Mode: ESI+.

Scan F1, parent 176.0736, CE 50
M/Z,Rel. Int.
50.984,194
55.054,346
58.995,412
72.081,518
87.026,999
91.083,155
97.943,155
Main product ions: 87.026 C4H7S+, 72.081 C4H10N+, 58.995 C2H3S+, 55.054 C4H7+. Composition C7H14NO2S+; not identified further. Elutes at 125 s.

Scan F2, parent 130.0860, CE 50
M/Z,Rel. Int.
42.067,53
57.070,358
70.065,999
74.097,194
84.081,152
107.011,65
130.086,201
Assigned ions: 84.081 C5H10N+, 74.097 C4H12N+, 70.065 C4H8N+, 57.070 C4H9+. Likely formula C6H11NO2 ([M+H]+, ion C6H12NO2+). Elutes at 124 s.
Possible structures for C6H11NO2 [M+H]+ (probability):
- O=C(O)CC1CCCN1, p=5%
- Methyl D-prolinate, COC(=O)C1CCCN1, p=5%
- none of these, p=90%

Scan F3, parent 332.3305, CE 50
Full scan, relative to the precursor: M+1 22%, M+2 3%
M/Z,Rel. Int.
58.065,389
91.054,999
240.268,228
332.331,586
Peaks explained: 240.268 C16H34N+, 91.054 C7H7+, 58.065 C3H8N+. Benzyl-dimethyl-tetradecylammonium, CCCCCCCCCCCCCC[N+](C)(C)Cc1ccccc1 or a close isomer (C23H42N, [M]+). Elutes at 123 s.
Possible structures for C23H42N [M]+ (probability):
- Benzyl-dimethyl-tetradecylammonium, CCCCCCCCCCCCCC[N+](C)(C)Cc1ccccc1, p=97%
- none of these, p=3%

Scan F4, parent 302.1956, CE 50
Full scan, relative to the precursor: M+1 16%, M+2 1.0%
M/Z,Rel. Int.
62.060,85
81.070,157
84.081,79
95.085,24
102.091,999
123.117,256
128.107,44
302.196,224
Main product ions: 123.117 C9H15+, 102.091 C5H12NO+. Composition C15H28NO5+; not identified further. Elutes at 124 s.

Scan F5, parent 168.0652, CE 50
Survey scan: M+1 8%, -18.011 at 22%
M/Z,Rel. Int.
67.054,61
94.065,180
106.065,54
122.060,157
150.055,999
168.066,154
Assigned ions: 150.055 C8H8NO2+, 122.060 C7H8NO+, 106.065 C7H8N+, 94.065 C6H8N+, 67.054 C5H7+. Likely formula C8H9NO3 ([M+H]+, ion C8H10NO3+). Class: Pyridines and derivatives. Elutes at 124 s.
Possible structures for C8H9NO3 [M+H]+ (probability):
- Pyridoxal, Cc1ncc(CO)c(C=O)c1O, p=15%
- none of these, p=85%

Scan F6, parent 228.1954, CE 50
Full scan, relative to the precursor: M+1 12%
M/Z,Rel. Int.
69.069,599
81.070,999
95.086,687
Assigned ions: 95.086 C7H11+, 81.070 C6H9+, 69.069 C5H9+. Composition C13H26NO2+; not identified further. Elutes at 124 s.

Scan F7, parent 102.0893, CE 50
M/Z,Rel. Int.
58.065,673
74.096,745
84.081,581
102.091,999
Assigned ions: 84.081 C5H10N+, 74.096 C4H12N+, 58.065 C3H8N+. Composition C5H12NO+; not identified further. Elutes at 123 s.

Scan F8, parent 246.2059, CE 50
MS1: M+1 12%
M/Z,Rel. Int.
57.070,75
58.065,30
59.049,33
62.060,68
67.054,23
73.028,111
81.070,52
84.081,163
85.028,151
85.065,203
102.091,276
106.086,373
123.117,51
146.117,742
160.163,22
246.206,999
Peaks explained: 146.117 C7H16NO2+, 106.086 C4H12NO2+, 102.091 C5H12NO+. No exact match. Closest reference: 4-Hydroxy-1-(2-hydroxyethyl)-2,2,6,6-tetramethylpiperidine, CC1(C)CC(O)CC(C)(C)N1CCO ([M+H]+ 202.1802), shifted by +44.0262 (+C2H4O). Likely C13H27NO3, observed as [M+H]+. The link is tentative. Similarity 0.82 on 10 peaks. Elutes at 124 s.

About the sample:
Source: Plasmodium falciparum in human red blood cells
Instrument: Thermo Orbitrap Exploris 240
This injection: strain: PfD7-GFP; time: 8 h; treatment: vehicle (DMSO); health: infected; material: red blood cells; chromatography: HILIC; Atlantis Premier BEH Z-HILIC (100 x 2.1mm, 1.7um)
Project: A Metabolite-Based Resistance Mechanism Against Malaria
